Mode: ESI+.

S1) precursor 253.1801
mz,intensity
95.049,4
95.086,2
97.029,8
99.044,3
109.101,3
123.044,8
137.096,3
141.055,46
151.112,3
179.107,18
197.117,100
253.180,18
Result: Ion C15H25O3+, likely [M+H]+ of C15H24O3; structure open. It comes off at 596 s.
Fragment ions: 97.029 C5H5O2+ (loss of C10H20O); 123.044 C7H7O2+ (loss of C8H18O); 141.055 C7H9O3+ (loss of C8H16); 179.107 C11H15O2+ (loss of C4H10O); 197.117 C11H17O3+ (loss of C4H8); 253.180 C15H25O3+ (precursor)
Chance of each structure for C15H24O3 [M+H]+: 9% 5,7-ditert-butyl-8-oxabicyclo[3.2.1]octane-3,6-dione, CC(C)(C)C1C(=O)C2(C(C)(C)C)CC(=O)CC1O2; 4% CC(C)(C)CC(=O)C=CC=CC(=O)OC(C)(C)C (in silico); 87% something else

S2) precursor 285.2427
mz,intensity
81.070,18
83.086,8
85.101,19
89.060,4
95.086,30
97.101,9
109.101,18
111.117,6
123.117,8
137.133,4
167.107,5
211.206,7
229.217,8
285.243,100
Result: The ion is C17H33O3+. It comes off at 598 s.
Fragment ions: 81.070 C6H9+; 83.086 C6H11+; 85.101 C6H13+; 95.086 C7H11+ (loss of C10H22O3); 97.101 C7H13+ (loss of C10H20O3); 109.101 C8H13+ (loss of C9H20O3); 111.117 C8H15+ (loss of C9H18O3); 123.117 C9H15+ (loss of C8H18O3); 137.133 C10H17+ (loss of C7H16O3); 211.206 C14H27O+ (loss of C3H6O2); 229.217 C14H29O2+ (loss of C3H4O); 285.243 C17H33O3+ (precursor)

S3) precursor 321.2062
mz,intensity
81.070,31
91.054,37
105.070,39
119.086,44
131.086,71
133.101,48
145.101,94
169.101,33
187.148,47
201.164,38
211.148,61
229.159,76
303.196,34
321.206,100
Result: Ion C19H29O4+, likely [M+H]+ of C19H28O4; structure open. It comes off at 580 s.
Fragment ions: 81.070 C6H9+; 91.054 C7H7+; 105.070 C8H9+; 119.086 C9H11+; 131.086 C10H11+ (loss of C9H18O4); 133.101 C10H13+ (loss of C9H16O4); 145.101 C11H13+ (loss of C8H16O4); 169.101 C13H13+ (loss of C6H16O4); 187.148 C14H19+ (loss of C5H10O4); 201.164 C15H21+ (loss of C4H8O4); 211.148 C16H19+ (loss of C3H10O4); 229.159 C16H21O+ (loss of C3H8O3); 303.196 C19H27O3+ (loss of H2O); 321.206 C19H29O4+ (precursor)

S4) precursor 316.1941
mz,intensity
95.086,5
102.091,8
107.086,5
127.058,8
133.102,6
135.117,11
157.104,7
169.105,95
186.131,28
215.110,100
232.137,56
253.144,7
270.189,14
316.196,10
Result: Ion C16H30NO3S+, likely [M+H]+ of C16H29NO3S; structure open. It comes off at 595 s.
Fragment ions: 95.086 C7H11+; 102.091 C5H12NO+; 107.086 C8H11+; 127.058 C7H11S+ (loss of C9H19NO3); 133.102 C10H13+ (loss of C6H17NO3S); 135.117 C10H15+ (loss of C6H15NO3S); 157.104 C9H17S+ (loss of C7H13NO3); 169.105 C10H17S+ (loss of C6H13NO3); 186.131 C10H20NS+ (loss of C6H10O3); 215.110 C11H19O2S+ (loss of C5H11NO); 232.137 C11H22NO2S+ (loss of C5H8O); 270.189 C15H28NOS+ (loss of CH2O2); 316.196 C16H30NO3S+ (precursor)

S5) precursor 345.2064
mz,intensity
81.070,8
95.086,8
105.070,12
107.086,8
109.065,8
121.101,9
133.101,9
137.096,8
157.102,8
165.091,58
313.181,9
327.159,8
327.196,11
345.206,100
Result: The ion is C21H29O4+. It comes off at 563 s.
Fragment ions: 81.070 C6H9+; 95.086 C7H11+; 105.070 C8H9+; 107.086 C8H11+; 109.065 C7H9O+; 121.101 C9H13+; 133.101 C10H13+; 137.096 C9H13O+; 157.102 C12H13+ (loss of C9H16O4); 165.091 C10H13O2+ (loss of C11H16O2); 313.181 C20H25O3+ (loss of CH4O); 327.196 C21H27O3+ (loss of H2O); 345.206 C21H29O4+ (precursor)

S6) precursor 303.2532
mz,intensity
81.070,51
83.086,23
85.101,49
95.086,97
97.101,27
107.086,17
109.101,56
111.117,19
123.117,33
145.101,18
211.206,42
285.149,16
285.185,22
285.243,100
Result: The ion is C17H35O4+. It comes off at 577 s.
Fragment ions: 81.070 C6H9+; 83.086 C6H11+; 85.101 C6H13+; 95.086 C7H11+; 97.101 C7H13+; 107.086 C8H11+ (loss of C9H24O4); 109.101 C8H13+ (loss of C9H22O4); 111.117 C8H15+ (loss of C9H20O4); 123.117 C9H15+ (loss of C8H20O4); 145.101 C11H13+ (loss of C6H22O4); 211.206 C14H27O+ (loss of C3H8O3); 285.243 C17H33O3+ (loss of H2O)

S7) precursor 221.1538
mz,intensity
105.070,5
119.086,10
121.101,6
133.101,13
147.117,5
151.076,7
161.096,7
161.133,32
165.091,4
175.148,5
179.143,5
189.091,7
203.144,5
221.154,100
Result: The ion is C14H21O2+. It comes off at 579 s.
Fragment ions: 105.070 C8H9+ (loss of C6H12O2); 119.086 C9H11+ (loss of C5H10O2); 121.101 C9H13+ (loss of C5H8O2); 133.101 C10H13+ (loss of C4H8O2); 147.117 C11H15+ (loss of C3H6O2); 151.076 C9H11O2+ (loss of C5H10); 161.096 C11H13O+ (loss of C3H8O); 161.133 C12H17+ (loss of C2H4O2); 165.091 C10H13O2+ (loss of C4H8); 175.148 C13H19+ (loss of CH2O2); 179.143 C12H19O+ (loss of C2H2O); 203.144 C14H19O+ (loss of H2O); 221.154 C14H21O2+ (precursor)

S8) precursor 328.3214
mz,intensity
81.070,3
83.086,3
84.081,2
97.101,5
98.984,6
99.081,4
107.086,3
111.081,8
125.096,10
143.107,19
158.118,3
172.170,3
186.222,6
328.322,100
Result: The ion is C20H42NO2+. It comes off at 563 s.
Fragment ions: 81.070 C6H9+; 83.086 C6H11+; 84.081 C5H10N+; 97.101 C7H13+; 99.081 C6H11O+; 107.086 C8H11+; 111.081 C7H11O+; 125.096 C8H13O+; 143.107 C8H15O2+ (loss of C12H27N); 158.118 C8H16NO2+ (loss of C12H26); 172.170 C10H22NO+ (loss of C10H20O); 186.222 C12H28N+ (loss of C8H14O2); 328.322 C20H42NO2+ (precursor)

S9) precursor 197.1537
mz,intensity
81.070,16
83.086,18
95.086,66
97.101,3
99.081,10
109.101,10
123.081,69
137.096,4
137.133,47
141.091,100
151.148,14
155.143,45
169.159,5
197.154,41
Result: The ion is C12H21O2+. It comes off at 574 s.
Fragment ions: 81.070 C6H9+ (loss of C6H12O2); 83.086 C6H11+ (loss of C6H10O2); 95.086 C7H11+ (loss of C5H10O2); 99.081 C6H11O+ (loss of C6H10O); 109.101 C8H13+ (loss of C4H8O2); 123.081 C8H11O+ (loss of C4H10O); 137.096 C9H13O+ (loss of C3H8O); 137.133 C10H17+ (loss of C2H4O2); 141.091 C8H13O2+ (loss of C4H8); 151.148 C11H19+ (loss of CH2O2); 155.143 C10H19O+ (loss of C2H2O); 169.159 C11H21O+ (loss of CO); 197.154 C12H21O2+ (precursor)

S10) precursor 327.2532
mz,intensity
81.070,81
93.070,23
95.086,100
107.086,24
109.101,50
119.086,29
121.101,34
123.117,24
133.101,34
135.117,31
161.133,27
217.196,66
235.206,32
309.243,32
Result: The ion is C19H35O4+. It comes off at 571 s.
Fragment ions: 81.070 C6H9+; 93.070 C7H9+; 95.086 C7H11+; 107.086 C8H11+; 109.101 C8H13+; 119.086 C9H11+; 121.101 C9H13+; 123.117 C9H15+; 133.101 C10H13+ (loss of C9H22O4); 135.117 C10H15+ (loss of C9H20O4); 161.133 C12H17+ (loss of C7H18O4); 217.196 C16H25+ (loss of C3H10O4); 235.206 C16H27O+ (loss of C3H8O3); 309.243 C19H33O3+ (loss of H2O)

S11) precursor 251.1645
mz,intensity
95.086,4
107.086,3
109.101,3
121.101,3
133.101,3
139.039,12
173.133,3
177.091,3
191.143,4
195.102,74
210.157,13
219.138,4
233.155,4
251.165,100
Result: Ion C15H23O3+, likely [M+H]+ of C15H22O3; structure open. It comes off at 585 s.
Fragment ions: 95.086 C7H11+ (loss of C8H12O3); 139.039 C7H7O3+ (loss of C8H16); 177.091 C11H13O2+ (loss of C4H10O); 191.143 C13H19O+ (loss of C2H4O2); 195.102 C11H15O3+ (loss of C4H8); 219.138 C14H19O2+ (loss of CH4O); 233.155 C15H21O2+ (loss of H2O); 251.165 C15H23O3+ (precursor)

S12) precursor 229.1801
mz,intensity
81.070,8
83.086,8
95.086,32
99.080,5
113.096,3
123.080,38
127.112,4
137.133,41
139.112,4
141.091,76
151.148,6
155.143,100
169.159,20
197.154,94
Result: Ion C13H25O3+, likely [M+H]+ of C13H24O3; structure open. It comes off at 573 s.
Fragment ions: 81.070 C6H9+ (loss of C7H16O3); 83.086 C6H11+ (loss of C7H14O3); 95.086 C7H11+ (loss of C6H14O3); 99.080 C6H11O+ (loss of C7H14O2); 123.080 C8H11O+ (loss of C5H14O2); 127.112 C8H15O+ (loss of C5H10O2); 137.133 C10H17+ (loss of C3H8O3); 139.112 C9H15O+ (loss of C4H10O2); 141.091 C8H13O2+ (loss of C5H12O); 151.148 C11H19+ (loss of C2H6O3); 155.143 C10H19O+ (loss of C3H6O2); 169.159 C11H21O+ (loss of C2H4O2); 197.154 C12H21O2+ (loss of CH4O)

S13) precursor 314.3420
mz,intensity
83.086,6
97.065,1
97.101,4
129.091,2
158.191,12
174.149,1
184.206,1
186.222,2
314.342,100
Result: The ion is C20H44NO+. It comes off at 568 s.
Fragment ions: 83.086 C6H11+; 97.101 C7H13+; 158.191 C10H24N+ (loss of C10H20O); 184.206 C12H26N+ (loss of C8H18O); 186.222 C12H28N+ (loss of C8H16O); 314.342 C20H44NO+ (precursor)

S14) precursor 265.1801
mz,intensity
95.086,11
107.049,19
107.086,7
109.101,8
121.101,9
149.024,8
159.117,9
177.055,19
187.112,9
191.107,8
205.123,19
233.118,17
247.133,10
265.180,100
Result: The ion is C16H25O3+. It comes off at 588 s.
Fragment ions: 95.086 C7H11+ (loss of C9H14O3); 107.049 C7H7O+ (loss of C9H18O2); 107.086 C8H11+ (loss of C8H14O3); 109.101 C8H13+ (loss of C8H12O3); 121.101 C9H13+ (loss of C7H12O3); 159.117 C12H15+ (loss of C4H10O3); 187.112 C13H15O+ (loss of C3H10O2); 191.107 C12H15O2+ (loss of C4H10O); 205.123 C13H17O2+ (loss of C3H8O); 265.180 C16H25O3+ (precursor)

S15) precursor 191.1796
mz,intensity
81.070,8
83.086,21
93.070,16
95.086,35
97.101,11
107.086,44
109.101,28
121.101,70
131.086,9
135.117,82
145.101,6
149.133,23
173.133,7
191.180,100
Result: The ion is C14H23+. It comes off at 583 s.
Fragment ions: 81.070 C6H9+ (loss of C8H14); 83.086 C6H11+ (loss of C8H12); 93.070 C7H9+ (loss of C7H14); 95.086 C7H11+ (loss of C7H12); 97.101 C7H13+ (loss of C7H10); 107.086 C8H11+ (loss of C6H12); 109.101 C8H13+ (loss of C6H10); 121.101 C9H13+ (loss of C5H10); 135.117 C10H15+ (loss of C4H8); 149.133 C11H17+ (loss of C3H6); 191.180 C14H23+ (precursor)

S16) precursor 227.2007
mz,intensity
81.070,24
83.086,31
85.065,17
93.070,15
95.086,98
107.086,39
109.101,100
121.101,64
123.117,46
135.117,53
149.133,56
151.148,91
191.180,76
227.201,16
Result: The ion is C14H27O2+. It comes off at 581 s.
Fragment ions: 81.070 C6H9+ (loss of C8H18O2); 83.086 C6H11+ (loss of C8H16O2); 85.065 C5H9O+ (loss of C9H18O); 93.070 C7H9+ (loss of C7H18O2); 95.086 C7H11+ (loss of C7H16O2); 107.086 C8H11+ (loss of C6H16O2); 109.101 C8H13+ (loss of C6H14O2); 121.101 C9H13+ (loss of C5H14O2); 123.117 C9H15+ (loss of C5H12O2); 149.133 C11H17+ (loss of C3H10O2); 151.148 C11H19+ (loss of C3H8O2); 191.180 C14H23+ (loss of 2 H2O); 227.201 C14H27O2+ (precursor)

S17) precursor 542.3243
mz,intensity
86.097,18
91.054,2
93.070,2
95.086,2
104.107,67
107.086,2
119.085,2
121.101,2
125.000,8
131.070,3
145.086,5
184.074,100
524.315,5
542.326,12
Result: [M+H]+ of LPC 20:5, C28H48NO7P (rule-based lipid annotation). It comes off at 588 s.
Fragment ions: 86.097 C5H12N+; 104.107 C5H14NO+; 125.000 C2H6O4P+; 145.086 C7H13O3+; 184.074 C5H15NO4P+; 524.315 C28H47NO6P+ (loss of H2O); 542.326 C28H49NO7P+ (precursor)

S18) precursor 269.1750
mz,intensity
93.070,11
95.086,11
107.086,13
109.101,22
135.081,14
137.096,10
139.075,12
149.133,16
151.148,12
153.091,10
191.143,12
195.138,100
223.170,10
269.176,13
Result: The ion is C15H25O4+. It comes off at 589 s.
Fragment ions: 93.070 C7H9+ (loss of C8H16O4); 95.086 C7H11+ (loss of C8H14O4); 107.086 C8H11+ (loss of C7H14O4); 109.101 C8H13+ (loss of C7H12O4); 135.081 C9H11O+ (loss of C6H14O3); 137.096 C9H13O+ (loss of C6H12O3); 139.075 C8H11O2+ (loss of C7H14O2); 149.133 C11H17+ (loss of C4H8O4); 151.148 C11H19+ (loss of C4H6O4); 153.091 C9H13O2+ (loss of C6H12O2); 191.143 C13H19O+ (loss of C2H6O3); 195.138 C12H19O2+ (loss of C3H6O2); 223.170 C14H23O2+ (loss of CH2O2); 269.176 C15H25O4+ (precursor)

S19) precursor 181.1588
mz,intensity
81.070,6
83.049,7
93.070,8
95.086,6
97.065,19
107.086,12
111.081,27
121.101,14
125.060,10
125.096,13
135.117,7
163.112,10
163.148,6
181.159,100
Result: Ion C12H21O+, likely [M+H]+ of C12H20O; structure open. It comes off at 596 s.
Fragment ions: 81.070 C6H9+ (loss of C6H12O); 83.049 C5H7O+ (loss of C7H14); 93.070 C7H9+ (loss of C5H12O); 95.086 C7H11+ (loss of C5H10O); 97.065 C6H9O+ (loss of C6H12); 107.086 C8H11+ (loss of C4H10O); 111.081 C7H11O+ (loss of C5H10); 121.101 C9H13+ (loss of C3H8O); 125.096 C8H13O+ (loss of C4H8); 135.117 C10H15+ (loss of C2H6O); 163.148 C12H19+ (loss of H2O); 181.159 C12H21O+ (precursor)

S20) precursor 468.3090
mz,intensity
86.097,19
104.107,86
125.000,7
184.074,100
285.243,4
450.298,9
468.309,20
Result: Level 3: LPC 14:0 | C22H46NO7P | [M+H]+. Branching and the place of the chain on the backbone are not determined. It comes off at 583 s.
Fragment ions: 86.097 C5H12N+; 104.107 C5H14NO+; 125.000 C2H6O4P+; 184.074 C5H15NO4P+; 450.298 C22H45NO6P+ (loss of H2O); 468.309 C22H47NO7P+ (precursor)

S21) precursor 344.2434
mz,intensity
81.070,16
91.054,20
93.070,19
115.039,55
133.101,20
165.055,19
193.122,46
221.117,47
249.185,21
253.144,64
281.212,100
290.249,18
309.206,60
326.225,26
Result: Ion C18H34NO5+, likely [M+NH4]+ of C18H30O5; structure open. It comes off at 594 s.
Fragment ions: 81.070 C6H9+; 91.054 C7H7+; 93.070 C7H9+; 115.039 C5H7O3+; 133.101 C10H13+; 165.055 C9H9O3+ (loss of C9H25NO2); 249.185 C16H25O2+ (loss of C2H9NO3); 281.212 C17H29O3+ (loss of CH5NO2); 309.206 C18H29O4+ (loss of H2O + NH3)

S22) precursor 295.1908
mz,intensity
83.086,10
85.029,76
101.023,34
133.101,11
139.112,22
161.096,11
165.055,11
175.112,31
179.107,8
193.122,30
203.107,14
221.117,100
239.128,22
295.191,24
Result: Ion C17H27O4+, likely [M+H]+ of C17H26O4; structure open. It comes off at 577 s.
Fragment ions: 83.086 C6H11+; 85.029 C4H5O2+; 101.023 C4H5O3+ (loss of C13H22O); 133.101 C10H13+ (loss of C7H14O4); 139.112 C9H15O+ (loss of C8H12O3); 161.096 C11H13O+ (loss of C6H14O3); 165.055 C9H9O3+ (loss of C8H18O); 175.112 C12H15O+ (loss of C5H12O3); 179.107 C11H15O2+ (loss of C6H12O2); 193.122 C12H17O2+ (loss of C5H10O2); 221.117 C13H17O3+ (loss of C4H10O); 239.128 C13H19O4+ (loss of C4H8); 295.191 C17H27O4+ (precursor)

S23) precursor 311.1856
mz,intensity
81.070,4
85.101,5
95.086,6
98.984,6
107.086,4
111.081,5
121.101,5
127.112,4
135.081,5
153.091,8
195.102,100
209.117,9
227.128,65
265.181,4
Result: Tentative composition C17H27O5+. It comes off at 590 s.
Fragment ions: 81.070 C6H9+; 85.101 C6H13+; 95.086 C7H11+; 107.086 C8H11+; 111.081 C7H11O+; 121.101 C9H13+ (loss of C8H14O5); 127.112 C8H15O+ (loss of C9H12O4); 135.081 C9H11O+ (loss of C8H16O4); 153.091 C9H13O2+ (loss of C8H14O3); 195.102 C11H15O3+ (loss of C6H12O2); 209.117 C12H17O3+ (loss of C5H10O2); 227.128 C12H19O4+ (loss of C5H8O); 265.181 C16H25O3+ (loss of CH2O2)

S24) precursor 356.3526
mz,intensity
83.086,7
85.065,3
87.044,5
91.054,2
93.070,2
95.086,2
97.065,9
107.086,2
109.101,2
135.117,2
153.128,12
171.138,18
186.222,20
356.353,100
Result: The ion is C22H46NO2+. It comes off at 594 s.
Fragment ions: 83.086 C6H11+; 85.065 C5H9O+; 87.044 C4H7O2+; 91.054 C7H7+; 93.070 C7H9+; 95.086 C7H11+; 97.065 C6H9O+; 107.086 C8H11+; 109.101 C8H13+; 135.117 C10H15+; 153.128 C10H17O+; 171.138 C10H19O2+ (loss of C12H27N); 186.222 C12H28N+ (loss of C10H18O2); 356.353 C22H46NO2+ (precursor)

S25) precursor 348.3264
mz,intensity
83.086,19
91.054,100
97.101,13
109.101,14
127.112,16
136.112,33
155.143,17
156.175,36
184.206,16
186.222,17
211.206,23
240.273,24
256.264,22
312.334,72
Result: The ion is C23H42NO+. It comes off at 589 s.
Fragment ions: 83.086 C6H11+; 91.054 C7H7+; 97.101 C7H13+; 109.101 C8H13+; 127.112 C8H15O+; 136.112 C9H14N+; 155.143 C10H19O+ (loss of C13H23N); 156.175 C10H22N+ (loss of C13H20O); 184.206 C12H26N+ (loss of C11H16O); 186.222 C12H28N+ (loss of C11H14O); 211.206 C14H27O+ (loss of C9H15N); 256.264 C16H34NO+ (loss of C7H8)
Chance of each structure for C23H42NO [M]+: 5% CCCCCCCCCCCCCC(O)[N+](C)(C)Cc1ccccc1 (in silico); 3% benzyl-(1-hydroxytetradecan-2-yl)-dimethylazanium, CCCCCCCCCCCCC(CO)[N+](C)(C)Cc1ccccc1; 3% CCCCCCCCCCC(O)CCC[N+](C)(C)Cc1ccccc1 (in silico); 3% CCCCCCCCCCCCC(O)C[N+](C)(C)Cc1ccccc1 (in silico); 86% something else

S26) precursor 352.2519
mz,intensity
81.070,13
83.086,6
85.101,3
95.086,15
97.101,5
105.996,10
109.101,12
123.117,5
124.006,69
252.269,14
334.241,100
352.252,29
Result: Ion C17H38NO4S+, likely [M+H]+ of C17H37NO4S; structure open. Class: Organic sulfonic acids and derivatives. It comes off at 585 s.
Fragment ions: 81.070 C6H9+; 83.086 C6H11+; 95.086 C7H11+; 97.101 C7H13+; 105.996 C2H4NO2S+; 109.101 C8H13+; 123.117 C9H15+; 124.006 C2H6NO3S+; 252.269 C17H34N+ (loss of H4O4S); 334.241 C17H36NO3S+ (loss of H2O); 352.252 C17H38NO4S+ (precursor)
Chance of each structure for C17H37NO4S [M+H]+: 30% Capnine, CC(C)CCCCCCCCCCCC(O)C(N)CS(=O)(=O)O; 8% CCCCCCCCCCCCCCC(O)C(N)CS(=O)(=O)O (in silico); 62% something else

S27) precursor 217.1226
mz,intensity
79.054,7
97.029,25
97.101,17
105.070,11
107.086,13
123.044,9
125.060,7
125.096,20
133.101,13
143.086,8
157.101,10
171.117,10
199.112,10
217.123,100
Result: The ion is C14H17O2+. It comes off at 587 s.
Fragment ions: 79.054 C6H7+ (loss of C8H10O2); 97.029 C5H5O2+ (loss of C9H12); 97.101 C7H13+ (loss of C7H4O2); 105.070 C8H9+ (loss of C6H8O2); 107.086 C8H11+ (loss of C6H6O2); 123.044 C7H7O2+ (loss of C7H10); 125.060 C7H9O2+ (loss of C7H8); 125.096 C8H13O+ (loss of C6H4O); 133.101 C10H13+ (loss of C4H4O2); 143.086 C11H11+ (loss of C3H6O2); 157.101 C12H13+ (loss of C2H4O2); 171.117 C13H15+ (loss of CH2O2); 199.112 C14H15O+ (loss of H2O); 217.123 C14H17O2+ (precursor)

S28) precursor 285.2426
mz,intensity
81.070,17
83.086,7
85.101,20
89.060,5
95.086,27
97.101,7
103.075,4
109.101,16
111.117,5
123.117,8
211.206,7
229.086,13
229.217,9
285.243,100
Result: The ion is C17H33O3+. It comes off at 574 s.
Fragment ions: 81.070 C6H9+; 83.086 C6H11+; 85.101 C6H13+; 95.086 C7H11+ (loss of C10H22O3); 97.101 C7H13+ (loss of C10H20O3); 103.075 C5H11O2+ (loss of C12H22O); 109.101 C8H13+ (loss of C9H20O3); 111.117 C8H15+ (loss of C9H18O3); 123.117 C9H15+ (loss of C8H18O3); 211.206 C14H27O+ (loss of C3H6O2); 229.217 C14H29O2+ (loss of C3H4O); 285.243 C17H33O3+ (precursor)

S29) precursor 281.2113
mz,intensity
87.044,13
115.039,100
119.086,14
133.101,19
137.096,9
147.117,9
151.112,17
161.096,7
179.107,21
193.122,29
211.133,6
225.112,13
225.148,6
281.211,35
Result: The ion is C17H29O3+. It comes off at 592 s.
Fragment ions: 87.044 C4H7O2+ (loss of C13H22O); 115.039 C5H7O3+ (loss of C12H22); 119.086 C9H11+ (loss of C8H18O3); 133.101 C10H13+ (loss of C7H16O3); 137.096 C9H13O+ (loss of C8H16O2); 147.117 C11H15+ (loss of C6H14O3); 151.112 C10H15O+ (loss of C7H14O2); 179.107 C11H15O2+ (loss of C6H14O); 193.122 C12H17O2+ (loss of C5H12O); 211.133 C12H19O3+ (loss of C5H10); 281.211 C17H29O3+ (precursor)

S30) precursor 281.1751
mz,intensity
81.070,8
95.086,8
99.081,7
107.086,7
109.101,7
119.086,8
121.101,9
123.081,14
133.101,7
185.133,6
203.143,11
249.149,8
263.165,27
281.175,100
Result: The ion is C16H25O4+. It comes off at 564 s.
Fragment ions: 81.070 C6H9+; 95.086 C7H11+ (loss of C9H14O4); 99.081 C6H11O+ (loss of C10H14O3); 107.086 C8H11+ (loss of C8H14O4); 109.101 C8H13+ (loss of C8H12O4); 119.086 C9H11+ (loss of C7H14O4); 121.101 C9H13+ (loss of C7H12O4); 123.081 C8H11O+ (loss of C8H14O3); 133.101 C10H13+ (loss of C6H12O4); 185.133 C14H17+ (loss of C2H8O4); 203.143 C14H19O+ (loss of C2H6O3); 249.149 C15H21O3+ (loss of CH4O); 263.165 C16H23O3+ (loss of H2O); 281.175 C16H25O4+ (precursor)

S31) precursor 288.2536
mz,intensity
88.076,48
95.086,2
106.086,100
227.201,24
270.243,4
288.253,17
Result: Lauryl diethanolamide, CCCCCCCCCCCC(=O)N(CCO)CCO or a close isomer (C16H33NO3, [M+H]+). Class: Fatty Acyls. It comes off at 583 s.
Fragment ions: 88.076 C4H10NO+; 106.086 C4H12NO2+ (loss of C12H22O); 227.201 C14H27O2+ (loss of C2H7NO); 288.253 C16H34NO3+ (precursor)
Chance of each structure for C16H33NO3 [M+H]+: 16% Lauryl diethanolamide, CCCCCCCCCCCC(=O)N(CCO)CCO; 84% something else

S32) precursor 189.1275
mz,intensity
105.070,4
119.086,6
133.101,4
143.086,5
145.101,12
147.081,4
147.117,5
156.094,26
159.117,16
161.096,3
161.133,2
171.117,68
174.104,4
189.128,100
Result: The ion is C13H17O+. It comes off at 591 s.
Fragment ions: 105.070 C8H9+ (loss of C5H8O); 119.086 C9H11+ (loss of C4H6O); 133.101 C10H13+ (loss of C3H4O); 143.086 C11H11+ (loss of C2H6O); 145.101 C11H13+ (loss of C2H4O); 147.081 C10H11O+ (loss of C3H6); 147.117 C11H15+ (loss of C2H2O); 156.094 C12H12+•; 159.117 C12H15+ (loss of CH2O); 171.117 C13H15+ (loss of H2O); 189.128 C13H17O+ (precursor)

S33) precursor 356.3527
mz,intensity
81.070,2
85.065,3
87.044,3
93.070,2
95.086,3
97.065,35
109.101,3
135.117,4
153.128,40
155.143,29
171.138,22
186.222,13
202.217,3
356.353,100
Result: The ion is C22H46NO2+. It comes off at 570 s.
Fragment ions: 81.070 C6H9+; 85.065 C5H9O+; 87.044 C4H7O2+; 93.070 C7H9+; 95.086 C7H11+; 97.065 C6H9O+; 109.101 C8H13+; 135.117 C10H15+; 153.128 C10H17O+; 155.143 C10H19O+; 171.138 C10H19O2+ (loss of C12H27N); 186.222 C12H28N+ (loss of C10H18O2); 202.217 C12H28NO+ (loss of C10H18O); 356.353 C22H46NO2+ (precursor)

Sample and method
Source given for the study: environmental samples
Instrument: Q Exactive
Preparation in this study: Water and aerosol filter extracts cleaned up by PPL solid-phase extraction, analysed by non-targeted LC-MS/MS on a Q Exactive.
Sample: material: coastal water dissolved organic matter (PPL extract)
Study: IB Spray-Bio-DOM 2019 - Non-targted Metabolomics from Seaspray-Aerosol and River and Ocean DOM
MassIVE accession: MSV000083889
